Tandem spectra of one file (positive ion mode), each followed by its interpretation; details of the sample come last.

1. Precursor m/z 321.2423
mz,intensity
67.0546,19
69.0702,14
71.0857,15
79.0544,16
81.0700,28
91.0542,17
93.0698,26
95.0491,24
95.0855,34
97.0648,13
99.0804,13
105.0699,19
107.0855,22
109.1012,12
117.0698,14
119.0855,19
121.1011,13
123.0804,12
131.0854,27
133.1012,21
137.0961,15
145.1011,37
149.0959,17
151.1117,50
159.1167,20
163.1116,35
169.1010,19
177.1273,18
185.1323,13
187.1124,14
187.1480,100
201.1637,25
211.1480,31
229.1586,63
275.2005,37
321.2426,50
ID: The ion is C20H33O3+. Retention 4.8 min.
Fragment ions: m/z 67.0546 C5H7+; m/z 69.0702 C5H9+; m/z 71.0857 C5H11+; m/z 79.0544 C6H7+; m/z 81.0700 C6H9+; m/z 91.0542 C7H7+; m/z 93.0698 C7H9+; m/z 95.0491 C6H7O+; m/z 95.0855 C7H11+; m/z 97.0648 C6H9O+; m/z 99.0804 C6H11O+; m/z 105.0699 C8H9+; m/z 107.0855 C8H11+; m/z 109.1012 C8H13+; m/z 117.0698 C9H9+; m/z 119.0855 C9H11+; m/z 123.0804 C8H11O+ loss of C12H22O2; m/z 131.0854 C10H11+ loss of C10H22O3; m/z 137.0961 C9H13O+ loss of C11H20O2; m/z 145.1011 C11H13+ loss of C9H20O3; m/z 149.0959 C10H13O+ loss of C10H20O2; m/z 151.1117 C10H15O+ loss of C10H18O2; m/z 159.1167 C12H15+ loss of C8H18O3; m/z 163.1116 C11H15O+ loss of C9H18O2; m/z 169.1010 C13H13+ loss of C7H20O3; m/z 177.1273 C12H17O+ loss of C8H16O2; m/z 187.1480 C14H19+ loss of C6H14O3; m/z 201.1637 C15H21+ loss of C5H12O3; m/z 275.2005 C18H27O2+ loss of C2H6O; m/z 321.2426 C20H33O3+ precursor

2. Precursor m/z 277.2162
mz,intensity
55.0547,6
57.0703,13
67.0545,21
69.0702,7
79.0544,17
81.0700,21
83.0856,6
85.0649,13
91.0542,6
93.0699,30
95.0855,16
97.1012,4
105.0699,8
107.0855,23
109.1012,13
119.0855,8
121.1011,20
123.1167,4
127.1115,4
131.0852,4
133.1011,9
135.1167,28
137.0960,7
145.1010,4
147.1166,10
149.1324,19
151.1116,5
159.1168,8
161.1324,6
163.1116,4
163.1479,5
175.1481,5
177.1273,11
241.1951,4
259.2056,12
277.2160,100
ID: The ion is C18H29O2+. Class: Fatty Acyls. May be an in-source fragment. Retention 4.9 min.
Fragment ions: m/z 55.0547 C4H7+; m/z 57.0703 C4H9+; m/z 67.0545 C5H7+; m/z 69.0702 C5H9+; m/z 79.0544 C6H7+ loss of C12H22O2; m/z 81.0700 C6H9+ loss of C12H20O2; m/z 83.0856 C6H11+ loss of C12H18O2; m/z 85.0649 C5H9O+ loss of C13H20O; m/z 91.0542 C7H7+ loss of C11H22O2; m/z 93.0699 C7H9+ loss of C11H20O2; m/z 95.0855 C7H11+ loss of C11H18O2; m/z 97.1012 C7H13+ loss of C11H16O2; m/z 105.0699 C8H9+ loss of C10H20O2; m/z 107.0855 C8H11+ loss of C10H18O2; m/z 109.1012 C8H13+ loss of C10H16O2; m/z 119.0855 C9H11+ loss of C9H18O2; m/z 123.1167 C9H15+ loss of C9H14O2; m/z 127.1115 C8H15O+ loss of C10H14O; m/z 131.0852 C10H11+ loss of C8H18O2; m/z 137.0960 C9H13O+ loss of C9H16O; m/z 145.1010 C11H13+ loss of C7H16O2; m/z 149.1324 C11H17+ loss of C7H12O2; m/z 151.1116 C10H15O+ loss of C8H14O; m/z 159.1168 C12H15+ loss of C6H14O2; m/z 161.1324 C12H17+ loss of C6H12O2; m/z 163.1116 C11H15O+ loss of C7H14O; m/z 163.1479 C12H19+ loss of C6H10O2; m/z 175.1481 C13H19+ loss of C5H10O2; m/z 177.1273 C12H17O+ loss of C6H12O; m/z 241.1951 C18H25+ loss of 2 H2O; m/z 259.2056 C18H27O+ loss of H2O; m/z 277.2160 C18H29O2+ precursor

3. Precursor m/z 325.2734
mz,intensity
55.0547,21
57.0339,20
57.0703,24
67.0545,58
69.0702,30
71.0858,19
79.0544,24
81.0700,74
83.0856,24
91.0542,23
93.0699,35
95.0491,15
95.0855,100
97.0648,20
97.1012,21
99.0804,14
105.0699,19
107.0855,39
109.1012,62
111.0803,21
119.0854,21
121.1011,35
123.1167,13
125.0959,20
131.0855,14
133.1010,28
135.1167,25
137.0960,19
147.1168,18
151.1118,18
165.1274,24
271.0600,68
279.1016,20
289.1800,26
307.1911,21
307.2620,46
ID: The ion is C20H37O3+. Retention 4.8 min.
Fragment ions: m/z 55.0547 C4H7+; m/z 57.0339 C3H5O+; m/z 57.0703 C4H9+; m/z 67.0545 C5H7+; m/z 69.0702 C5H9+; m/z 71.0858 C5H11+; m/z 79.0544 C6H7+; m/z 81.0700 C6H9+; m/z 83.0856 C6H11+; m/z 91.0542 C7H7+; m/z 93.0699 C7H9+; m/z 95.0491 C6H7O+; m/z 95.0855 C7H11+; m/z 97.0648 C6H9O+; m/z 97.1012 C7H13+; m/z 99.0804 C6H11O+; m/z 105.0699 C8H9+; m/z 107.0855 C8H11+; m/z 109.1012 C8H13+; m/z 111.0803 C7H11O+; m/z 119.0854 C9H11+; m/z 123.1167 C9H15+; m/z 125.0959 C8H13O+; m/z 131.0855 C10H11+ loss of C10H26O3; m/z 137.0960 C9H13O+ loss of C11H24O2; m/z 151.1118 C10H15O+ loss of C10H22O2; m/z 165.1274 C11H17O+ loss of C9H20O2

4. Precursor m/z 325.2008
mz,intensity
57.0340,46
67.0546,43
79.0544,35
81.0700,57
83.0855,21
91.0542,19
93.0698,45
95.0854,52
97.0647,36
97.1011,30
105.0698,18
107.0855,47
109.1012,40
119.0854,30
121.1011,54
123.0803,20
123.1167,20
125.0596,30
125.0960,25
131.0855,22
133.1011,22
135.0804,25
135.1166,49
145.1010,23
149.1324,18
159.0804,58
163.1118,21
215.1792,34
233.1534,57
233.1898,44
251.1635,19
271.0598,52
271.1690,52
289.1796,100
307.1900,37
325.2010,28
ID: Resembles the [M+H-H2O]+ spectrum of FA 18:2;O3 (m/z 311.2217); the precursor differs by +O -H2. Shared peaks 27, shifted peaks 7. That gives C18H29O5+. The link is tentative. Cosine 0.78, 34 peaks. Retention 4.8 min.
Fragment ions: m/z 67.0546 C5H7+; m/z 79.0544 C6H7+; m/z 81.0700 C6H9+; m/z 83.0855 C6H11+; m/z 91.0542 C7H7+; m/z 93.0698 C7H9+; m/z 95.0854 C7H11+; m/z 97.0647 C6H9O+; m/z 97.1011 C7H13+; m/z 105.0698 C8H9+; m/z 107.0855 C8H11+; m/z 109.1012 C8H13+; m/z 119.0854 C9H11+; m/z 123.0803 C8H11O+; m/z 123.1167 C9H15+; m/z 125.0596 C7H9O2+; m/z 125.0960 C8H13O+; m/z 131.0855 C10H11+ loss of C8H18O5; m/z 135.0804 C9H11O+ loss of C9H18O4; m/z 145.1010 C11H13+ loss of C7H16O5; m/z 149.1324 C11H17+ loss of C7H12O5; m/z 159.0804 C11H11O+ loss of C7H18O4; m/z 163.1118 C11H15O+ loss of C7H14O4; m/z 271.1690 C18H23O2+ loss of 3 H2O; m/z 289.1796 C18H25O3+ loss of 2 H2O; m/z 307.1900 C18H27O4+ loss of H2O; m/z 325.2010 C18H29O5+ precursor

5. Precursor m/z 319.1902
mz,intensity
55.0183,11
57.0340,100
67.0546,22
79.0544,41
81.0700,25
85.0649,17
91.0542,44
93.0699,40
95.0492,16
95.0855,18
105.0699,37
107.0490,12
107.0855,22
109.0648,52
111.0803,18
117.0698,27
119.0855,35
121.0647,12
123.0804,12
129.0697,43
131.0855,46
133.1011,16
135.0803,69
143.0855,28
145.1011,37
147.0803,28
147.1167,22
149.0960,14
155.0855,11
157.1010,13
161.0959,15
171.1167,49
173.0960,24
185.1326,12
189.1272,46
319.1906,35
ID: The ion is C19H27O4+. Retention 4.8 min.
Fragment ions: m/z 55.0183 C3H3O+; m/z 57.0340 C3H5O+; m/z 67.0546 C5H7+; m/z 79.0544 C6H7+; m/z 81.0700 C6H9+; m/z 85.0649 C5H9O+; m/z 91.0542 C7H7+; m/z 93.0699 C7H9+; m/z 95.0492 C6H7O+; m/z 95.0855 C7H11+; m/z 105.0699 C8H9+; m/z 107.0490 C7H7O+; m/z 107.0855 C8H11+; m/z 109.0648 C7H9O+; m/z 111.0803 C7H11O+; m/z 117.0698 C9H9+; m/z 119.0855 C9H11+; m/z 121.0647 C8H9O+ loss of C11H18O3; m/z 123.0804 C8H11O+ loss of C11H16O3; m/z 129.0697 C10H9+ loss of C9H18O4; m/z 131.0855 C10H11+ loss of C9H16O4; m/z 135.0803 C9H11O+ loss of C10H16O3; m/z 143.0855 C11H11+ loss of C8H16O4; m/z 145.1011 C11H13+ loss of C8H14O4; m/z 147.0803 C10H11O+ loss of C9H16O3; m/z 149.0960 C10H13O+ loss of C9H14O3; m/z 155.0855 C12H11+ loss of C7H16O4; m/z 157.1010 C12H13+ loss of C7H14O4; m/z 161.0959 C11H13O+ loss of C8H14O3; m/z 171.1167 C13H15+ loss of C6H12O4; m/z 173.0960 C12H13O+ loss of C7H14O3; m/z 185.1326 C14H17+ loss of C5H10O4; m/z 189.1272 C13H17O+ loss of C6H10O3; m/z 319.1906 C19H27O4+ precursor

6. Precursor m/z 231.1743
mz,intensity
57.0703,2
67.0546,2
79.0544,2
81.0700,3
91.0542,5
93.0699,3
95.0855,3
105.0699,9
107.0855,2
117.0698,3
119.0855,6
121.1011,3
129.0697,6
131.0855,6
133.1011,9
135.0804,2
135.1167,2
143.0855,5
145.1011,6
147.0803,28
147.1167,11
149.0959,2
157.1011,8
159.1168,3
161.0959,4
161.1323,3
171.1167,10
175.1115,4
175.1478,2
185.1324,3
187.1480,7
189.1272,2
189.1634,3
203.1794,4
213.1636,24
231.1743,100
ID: The ion is C16H23O+. Retention 4.9 min.
Fragment ions: m/z 57.0703 C4H9+ loss of C12H14O; m/z 67.0546 C5H7+ loss of C11H16O; m/z 79.0544 C6H7+ loss of C10H16O; m/z 81.0700 C6H9+ loss of C10H14O; m/z 91.0542 C7H7+ loss of C9H16O; m/z 93.0699 C7H9+ loss of C9H14O; m/z 95.0855 C7H11+ loss of C9H12O; m/z 105.0699 C8H9+ loss of C8H14O; m/z 107.0855 C8H11+ loss of C8H12O; m/z 117.0698 C9H9+ loss of C7H14O; m/z 119.0855 C9H11+ loss of C7H12O; m/z 129.0697 C10H9+ loss of C6H14O; m/z 131.0855 C10H11+ loss of C6H12O; m/z 135.0804 C9H11O+ loss of C7H12; m/z 143.0855 C11H11+ loss of C5H12O; m/z 145.1011 C11H13+ loss of C5H10O; m/z 147.0803 C10H11O+ loss of C6H12; m/z 149.0959 C10H13O+ loss of C6H10; m/z 157.1011 C12H13+ loss of C4H10O; m/z 159.1168 C12H15+ loss of C4H8O; m/z 161.0959 C11H13O+ loss of C5H10; m/z 161.1323 C12H17+ loss of C4H6O; m/z 171.1167 C13H15+ loss of C3H8O; m/z 175.1115 C12H15O+ loss of C4H8; m/z 175.1478 C13H19+ loss of C3H4O; m/z 185.1324 C14H17+ loss of C2H6O; m/z 187.1480 C14H19+ loss of C2H4O; m/z 189.1272 C13H17O+ loss of C3H6; m/z 189.1634 C14H21+ loss of C2H2O; m/z 203.1794 C15H23+ loss of CO; m/z 213.1636 C16H21+ loss of H2O; m/z 231.1743 C16H23O+ precursor

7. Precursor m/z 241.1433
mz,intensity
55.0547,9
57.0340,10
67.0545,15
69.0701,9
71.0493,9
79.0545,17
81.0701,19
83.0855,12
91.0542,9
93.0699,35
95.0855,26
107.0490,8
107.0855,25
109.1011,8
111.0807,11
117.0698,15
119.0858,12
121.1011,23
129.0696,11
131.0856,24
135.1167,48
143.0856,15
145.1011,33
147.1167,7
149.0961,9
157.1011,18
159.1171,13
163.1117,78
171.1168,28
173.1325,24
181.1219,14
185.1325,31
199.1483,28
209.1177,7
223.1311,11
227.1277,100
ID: The ion is C13H21O4+. Retention 4.9 min.
Fragment ions: m/z 55.0547 C4H7+ loss of C9H14O4; m/z 57.0340 C3H5O+ loss of C10H16O3; m/z 67.0545 C5H7+ loss of C8H14O4; m/z 69.0701 C5H9+ loss of C8H12O4; m/z 71.0493 C4H7O+ loss of C9H14O3; m/z 79.0545 C6H7+ loss of C7H14O4; m/z 81.0701 C6H9+ loss of C7H12O4; m/z 83.0855 C6H11+ loss of C7H10O4; m/z 91.0542 C7H7+ loss of C6H14O4; m/z 93.0699 C7H9+ loss of C6H12O4; m/z 95.0855 C7H11+ loss of C6H10O4; m/z 107.0490 C7H7O+ loss of C6H14O3; m/z 107.0855 C8H11+ loss of C5H10O4; m/z 109.1011 C8H13+ loss of C5H8O4; m/z 111.0807 C7H11O+ loss of C6H10O3; m/z 117.0698 C9H9+ loss of C4H12O4; m/z 119.0858 C9H11+ loss of C4H10O4; m/z 129.0696 C10H9+ loss of C3H12O4; m/z 131.0856 C10H11+ loss of C3H10O4; m/z 143.0856 C11H11+ loss of C2H10O4; m/z 145.1011 C11H13+ loss of C2H8O4; m/z 149.0961 C10H13O+ loss of C3H8O3; m/z 157.1011 C12H13+ loss of CH8O4; m/z 159.1171 C12H15+ loss of CH6O4; m/z 163.1117 C11H15O+ loss of C2H6O3; m/z 181.1219 C11H17O2+ loss of C2H4O2; m/z 209.1177 C12H17O3+ loss of CH4O; m/z 227.1277 C12H19O4+ loss of CH2

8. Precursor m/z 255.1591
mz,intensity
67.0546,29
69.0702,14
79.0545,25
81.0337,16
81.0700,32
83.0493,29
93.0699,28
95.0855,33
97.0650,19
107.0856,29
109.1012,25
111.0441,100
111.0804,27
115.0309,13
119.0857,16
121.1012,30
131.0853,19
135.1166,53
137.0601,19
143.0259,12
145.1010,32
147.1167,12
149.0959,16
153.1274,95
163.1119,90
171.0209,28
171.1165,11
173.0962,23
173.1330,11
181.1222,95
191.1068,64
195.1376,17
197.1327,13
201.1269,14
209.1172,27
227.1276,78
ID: Ion C14H23O4+, likely [M+H]+ of C14H22O4; structure open. Retention 4.8 min.
Possible structures for C14H22O4 [M+H]+ (probability): ethyl 7-(3-hydroxy-5-oxocyclopenten-1-yl)heptanoate, CCOC(=O)CCCCCCC1=CC(O)CC1=O: 0.10; ethyl 7-(2,5-dioxocyclopentyl)heptanoate, CCOC(=O)CCCCCCC1C(=O)CCC1=O: 0.10; not listed: 0.80
Fragment ions: m/z 67.0546 C5H7+ loss of C9H16O4; m/z 69.0702 C5H9+ loss of C9H14O4; m/z 79.0545 C6H7+ loss of C8H16O4; m/z 81.0337 C5H5O+ loss of C9H18O3; m/z 81.0700 C6H9+ loss of C8H14O4; m/z 83.0493 C5H7O+ loss of C9H16O3; m/z 93.0699 C7H9+ loss of C7H14O4; m/z 95.0855 C7H11+ loss of C7H12O4; m/z 97.0650 C6H9O+ loss of C8H14O3; m/z 107.0856 C8H11+ loss of C6H12O4; m/z 109.1012 C8H13+ loss of C6H10O4; m/z 111.0441 C6H7O2+ loss of C8H16O2; m/z 111.0804 C7H11O+ loss of C7H12O3; m/z 119.0857 C9H11+ loss of C5H12O4; m/z 131.0853 C10H11+ loss of C4H12O4; m/z 137.0601 C8H9O2+ loss of C6H14O2; m/z 145.1010 C11H13+ loss of C3H10O4; m/z 149.0959 C10H13O+ loss of C4H10O3; m/z 153.1274 C10H17O+ loss of C4H6O3; m/z 163.1119 C11H15O+ loss of C3H8O3; m/z 171.1165 C13H15+ loss of CH8O4; m/z 173.0962 C12H13O+ loss of C2H10O3; m/z 173.1330 C13H17+ loss of CH6O4; m/z 181.1222 C11H17O2+ loss of C3H6O2; m/z 191.1068 C12H15O2+ loss of C2H8O2; m/z 195.1376 C12H19O2+ loss of C2H4O2; m/z 201.1269 C14H17O+ loss of 3 H2O; m/z 209.1172 C12H17O3+ loss of C2H6O; m/z 227.1276 C12H19O4+ loss of C2H4

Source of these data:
Source given for the study: environmental samples
Mass spectrometer: Q Exactive
Method: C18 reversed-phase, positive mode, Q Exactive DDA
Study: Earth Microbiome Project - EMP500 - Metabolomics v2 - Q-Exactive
